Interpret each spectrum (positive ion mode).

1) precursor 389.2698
371.257, 0.768 C24H35O3+ loss of H2O | 355.262, 0.549 | 353.247, 1.000 C24H33O2+ loss of 2 H2O | 335.235, 0.319 | 259.171, 0.401 | 211.146, 0.310 | 159.117, 0.562 C12H15+ | 147.117, 0.354 C11H15+ | 145.101, 0.348 C11H13+ | 133.101, 0.381 C10H13+
Composition C24H37O4+; not identified further. Likely class: Steroids and steroid derivatives. Elutes at 5.3 min.

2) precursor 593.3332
468.249, 0.107 C26H34N3O5+ | 344.172, 0.105 C19H24N2O4+• | 343.165, 0.123 C19H23N2O4+ | 304.174, 0.131 | 303.170, 0.583 C17H23N2O3+ | 181.105, 0.115 | 180.102, 1.000 C10H14NO2+ | 124.076, 0.064 C7H10NO+
C33H45N4O6+; most likely C33H44N4O6 as [M+H]+. No structure assigned. Likely class: Tetrapyrroles and derivatives. Elutes at 5.4 min.
Structure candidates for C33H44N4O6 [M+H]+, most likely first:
- Urobilinogen, CCC1=C(C)C(Cc2[nH]c(Cc3[nH]c(CC4NC(=O)C(C)=C4CC)c(C)c3CCC(=O)O)c(CCC(=O)O)c2C)NC1=O: 0.47
- CCC1=C(C)C(Cc2[nH]c(Cc3[nH]c(CC4NC(=O)C(CC)=C4C)c(C)c3CCC(=O)O)c(CCC(=O)O)c2C)NC1=O: 0.14
- none of these: 0.39

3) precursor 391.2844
355.262, 1.000 C24H35O2+ loss of 2 H2O | 337.253, 0.468 C24H33O+ loss of 3 H2O | 327.267, 0.725 | 309.258, 0.736 C23H33+ loss of CH6O4 | 215.179, 0.559 C16H23+ | 213.163, 0.370 C16H21+ | 199.148, 0.352 C15H19+ | 161.133, 0.573 C12H17+ | 147.117, 0.649 C11H15+ | 145.101, 0.391 C11H13+
Level 2: 12-Ketolithocholic acid | C24H38O4 | [M+H]+ | CC(CCC(=O)O)C1CCC2C3CCC4CC(O)CCC4(C)C3CC(=O)C12C No standard was run, so an isomer is possible. Elutes at 5.5 min.

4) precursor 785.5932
391.284, 0.262 C24H39O4+ | 374.277, 0.091 | 373.275, 0.322 C24H37O3+ | 359.283, 0.087 | 358.282, 0.307 | 357.280, 1.000 C24H37O2+ | 356.292, 0.501 | 355.265, 0.320 C24H35O2+ | 339.266, 0.104 | 327.266, 0.167
Composition C48H81O8+; not identified further. Likely class: Steroids and steroid derivatives. Elutes at 5.6 min.

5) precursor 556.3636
503.336, 0.270 | 502.332, 0.704 C33H44NO3+ loss of 3 H2O | 338.256, 0.274 | 337.253, 0.964 C24H33O+ | 319.242, 0.355 C24H31+ | 248.128, 0.170 C14H18NO3+ from *C(C)CCC(=O)NC(Cc1ccccc1)C(=O)O | 227.144, 0.218 C16H19O+ | 209.133, 0.191 C16H17+ | 166.087, 1.000 C9H12NO2+ from *NC(Cc1ccccc1)C(=O)O | 120.081, 0.441 C8H10N+ phenylalanine immonium
C33H49NO6, seen as [M+H]+. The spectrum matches Phe-CA, CC(CCC(=O)NC(Cc1ccccc1)C(=O)O)C1CCC2C3C(O)CC4CC(O)CCC4(C)C3CC(O)C12C (MSI level 2). Regioisomers cannot be ruled out by MS2. Elutes at 5.7 min.

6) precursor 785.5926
375.290, 0.086 C24H39O3+ | 358.282, 0.269 | 357.279, 1.000 C24H37O2+ | 340.272, 0.042 | 339.269, 0.157 C24H35O+
Composition C48H81O8+; not identified further. Elutes at 5.7 min.
Structure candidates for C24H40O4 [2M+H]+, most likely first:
- ChenoDeoxyCholic acid, CC(CCC(=O)O)C1CCC2C3C(O)CC4CC(O)CCC4(C)C3CCC12C: 0.30
- Hyodeoxycholic acid, CC(CCC(=O)O)C1CCC2C3CC(O)C4CC(O)CCC4(C)C3CCC12C: 0.06
- none of these: 0.64

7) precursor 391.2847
355.263, 0.493 C24H35O2+ loss of 2 H2O | 337.253, 0.229 C24H33O+ loss of 3 H2O | 310.262, 0.229 | 309.258, 1.000 C23H33+ loss of CH6O4 | 215.180, 0.207 C16H23+ | 213.164, 0.179 C16H21+ | 201.164, 0.201 C15H21+ | 199.149, 0.262 C15H19+ | 149.133, 0.241 C11H17+ | 145.101, 0.617 C11H13+
Putatively 12-Ketolithocholic acid (C24H38O4, [M+H]+): CC(CCC(=O)O)C1CCC2C3CCC4CC(O)CCC4(C)C3CC(=O)C12C. Class: Lipids and lipid-like molecules > Steroids and steroid derivatives. Elutes at 5.7 min.

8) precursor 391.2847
355.263, 0.473 C24H35O2+ loss of 2 H2O | 337.253, 0.228 C24H33O+ loss of 3 H2O | 310.261, 0.233 | 309.258, 1.000 C23H33+ loss of CH6O4 | 215.180, 0.231 C16H23+ | 213.164, 0.203 C16H21+ | 201.164, 0.216 C15H21+ | 199.149, 0.272 C15H19+ | 149.133, 0.259 C11H17+ | 145.102, 0.688 C11H13+
Putatively 12-Ketolithocholic acid (C24H38O4, [M+H]+): CC(CCC(=O)O)C1CCC2C3CCC4CC(O)CCC4(C)C3CC(=O)C12C. Elutes at 5.8 min.

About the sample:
Source: Acinonyx jubatus
Instrument: maXis
Sample: method: C18 positive ESI maXis; time: DAY 74; health: healthy; material: feces
Project: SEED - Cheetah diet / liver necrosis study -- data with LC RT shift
